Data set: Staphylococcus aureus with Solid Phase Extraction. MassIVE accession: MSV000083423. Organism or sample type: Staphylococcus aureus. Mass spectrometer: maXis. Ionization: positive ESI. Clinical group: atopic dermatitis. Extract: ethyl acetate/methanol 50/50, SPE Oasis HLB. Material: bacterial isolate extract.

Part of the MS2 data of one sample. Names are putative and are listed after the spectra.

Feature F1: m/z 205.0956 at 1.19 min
(118.0599 : 4) | (132.0807 : 4) = C9H10N+ loss of C2H3NO2 | (144.0757 : 5) | (146.0584 : 15) = C9H8NO+ loss of C2H5NO | (170.0585 : 7) = C11H8NO+ loss of H2O + NH3 | (188.0699 : 100) = C11H10NO2+ loss of NH3 | (189.0762 : 21) | (205.0935 : 21)
Feature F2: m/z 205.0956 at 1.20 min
(146.0596 : 4) = C9H8NO+ loss of C2H5NO | (159.0949 : 4) | (188.0694 : 100) = C11H10NO2+ loss of NH3 | (189.0748 : 15) | (205.0942 : 34) = C11H13N2O2+ precursor
Feature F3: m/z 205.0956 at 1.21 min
(118.0629 : 7) = C8H8N+ loss of C3H5NO2 | (144.0818 : 5) = C10H10N+ loss of CH3NO2 | (146.0590 : 11) = C9H8NO+ loss of C2H5NO | (147.0640 : 6) | (159.0878 : 8) | (170.0578 : 5) = C11H8NO+ loss of H2O + NH3 | (188.0691 : 100) = C11H10NO2+ loss of NH3 | (189.0709 : 18) | (205.0945 : 30) = C11H13N2O2+ precursor
Feature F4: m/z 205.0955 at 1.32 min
(118.0642 : 5) = C8H8N+ loss of C3H5NO2 | (146.0562 : 13) | (159.0898 : 5) = C10H11N2+ loss of CH2O2 | (170.0592 : 6) = C11H8NO+ loss of H2O + NH3 | (188.0691 : 100) = C11H10NO2+ loss of NH3 | (189.0729 : 15) | (205.0959 : 27) = C11H13N2O2+ precursor
Feature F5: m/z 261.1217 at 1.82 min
(98.0580 : 3) = C5H8NO+ | (107.0495 : 3) = C7H7O+ | (136.0755 : 13) = C8H10NO+ | (138.0681 : 2) | (155.0851 : 7) = C12H11+ | (188.0577 : 4) | (197.1114 : 3) | (233.1264 : 2) = C13H17N2O2+ loss of CO | (244.0598 : 2) | (244.9305 : 4) | (245.2348 : 3) | (261.1217 : 100) = C14H17N2O3+ precursor
Feature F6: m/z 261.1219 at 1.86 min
(98.0593 : 2) = C5H8NO+ | (107.0475 : 7) = C7H7O+ | (136.0752 : 16) = C8H10NO+ | (137.0726 : 2) | (153.0706 : 3) = C12H9+ | (154.0690 : 2) | (155.0701 : 2) = C8H11O3+ | (190.9859 : 3) | (197.1171 : 2) | (219.9889 : 4) | (261.1210 : 100) = C14H17N2O3+ precursor
Feature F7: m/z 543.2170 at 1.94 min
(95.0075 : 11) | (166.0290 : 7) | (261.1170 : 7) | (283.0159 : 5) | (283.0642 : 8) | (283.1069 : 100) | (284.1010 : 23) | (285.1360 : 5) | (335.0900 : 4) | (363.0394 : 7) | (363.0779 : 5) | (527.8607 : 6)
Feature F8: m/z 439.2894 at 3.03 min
(86.0946 : 2) = C5H12N+ | (116.0711 : 3) = C5H10NO2+ | (183.1472 : 14) = C10H19N2O+ | (211.1433 : 22) = C11H19N2O2+ | (212.1446 : 3) | (229.1516 : 8) = C11H21N2O3+ | (230.1554 : 1) | (255.1690 : 1) = C13H23N2O3+ | (296.2245 : 1) | (324.2267 : 18) = C17H30N3O3+ | (325.2284 : 3) | (326.2054 : 3) = C16H28N3O4+ | (421.2747 : 1) = C22H37N4O4+ loss of H2O | (439.2894 : 100) = C22H39N4O5+ precursor
Feature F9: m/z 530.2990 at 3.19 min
(155.0812 : 18) = C7H11N2O2+ | (229.1519 : 100) | (230.1562 : 7) | (302.1449 : 6) = C11H20N5O5+ | (303.1397 : 5) | (376.2206 : 8) | (377.2246 : 6) | (530.2972 : 60) = C27H40N5O6+ precursor
Feature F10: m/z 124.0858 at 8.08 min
(83.0619 : 11) = C4H7N2+ loss of C2H3N | (100.8613 : 3) | (102.9573 : 7) | (124.0866 : 100) = C6H10N3+ precursor

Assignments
F1 (205.0956): [M+H]+ of C11H12N2O2. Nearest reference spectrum Tryptophan, NC(Cc1c[nH]c2ccccc12)C(=O)O; the fit is partial, so an isomer is as likely. Ambiguous: O=C(O)CNCc1c[nH]c2ccccc12 fits too. Class: Organoheterocyclic compounds / Indoles and derivatives.
F2 (205.0956): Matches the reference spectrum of Tryptophan. Formula C11H12N2O2, ion [M+H]+, structure NC(Cc1c[nH]c2ccccc12)C(=O)O. The isomer O=C(O)CNCc1c[nH]c2ccccc12 fits about as well. Compound class: Organoheterocyclic compounds / Indoles and derivatives.
F3 (205.0956): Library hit: Tryptophan; C11H12N2O2; [M+H]+; NC(Cc1c[nH]c2ccccc12)C(=O)O. Ambiguous: O=C(O)CNCc1c[nH]c2ccccc12 fits too. Compound class: Indoles and derivatives.
F4 (205.0955): [M+H]+, C11H12N2O2, NC(Cc1c[nH]c2ccccc12)C(=O)O, Tryptophan [level 2] Ambiguous: O=C(O)CNCc1c[nH]c2ccccc12 fits too. Compound class: Organoheterocyclic compounds > Indoles and derivatives.
F5 (261.1217): The ion is C14H17N2O3+. Likely class: Carboxylic acids and derivatives. May be an in-source fragment.
F6 (261.1219): The ion is C14H17N2O3+. May be an in-source fragment.
F7 (543.2170): The ion is C28H32N4NaO6+.
F8 (439.2894): C22H39N4O5+; most likely C22H38N4O5 as [M+H]+. No structure assigned. Likely class: Polypeptides.
Chance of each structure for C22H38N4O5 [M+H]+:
  0.07 CC(C)CC(N)C(=O)N1CCCC1C(=O)NC(CC(C)C)C(=O)N1CCCC1C(=O)O (in silico)
  0.04 CCC(C)C(N)C(=O)N1CCCC1C(=O)NC(CC(C)C)C(=O)N1CCCC1C(=O)O (in silico)
  0.03 CCC(C)C(NC(=O)C1CCCN1C(=O)C(N)CC(C)C)C(=O)N1CCCC1C(=O)O (in silico)
  0.86 none of these
F9 (530.2990): C27H40N5O6+; most likely C27H39N5O6 as [M+H]+. No structure assigned. Likely class: Polypeptides.
Chance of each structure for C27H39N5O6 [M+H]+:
  0.45 CCC(C)C(NC(=O)C1CCCN1C(=O)C(Cc1ccccc1)NC(=O)C1CCCN1C(=O)CN)C(=O)O
  0.14 CC(C)CC(NC(=O)C1CCCN1C(=O)C(Cc1ccccc1)NC(=O)C1CCCN1C(=O)CN)C(=O)O
  0.41 none of these
F10 (124.0858): The ion is C6H10N3+. May be an in-source fragment.
